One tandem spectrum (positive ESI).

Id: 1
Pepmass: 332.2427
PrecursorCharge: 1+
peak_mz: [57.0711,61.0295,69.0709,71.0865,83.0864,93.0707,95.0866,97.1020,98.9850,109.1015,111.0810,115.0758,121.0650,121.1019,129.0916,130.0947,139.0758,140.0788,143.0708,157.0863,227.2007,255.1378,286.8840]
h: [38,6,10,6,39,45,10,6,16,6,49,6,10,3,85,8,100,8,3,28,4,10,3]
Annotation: Likely formula C17H30O5 ([M+NH4]+, ion C17H34NO5+). Estimated probability 0.95. RT = 15.4 min.
Assigned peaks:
  57.0711 C4H9+
  61.0295 C2H5O2+
  69.0709 C5H9+
  71.0865 C5H11+
  83.0864 C6H11+
  93.0707 C7H9+
  95.0866 C7H11+
  97.1020 C7H13+
  109.1015 C8H13+
  111.0810 C7H11O+
  115.0758 C6H11O2+
  121.0650 C8H9O+
  129.0916 C7H13O2+
  139.0758 C8H11O2+
  157.0863 C8H13O3+

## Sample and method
Organism: Fusarium fujikuroi
MS platform: Q Exactive
Sample: material: culture extract; medium: low-nitrogen ICI medium (6 mM NH4NO3); treatment: unconditioned medium control
Title: Fusarium
Accession: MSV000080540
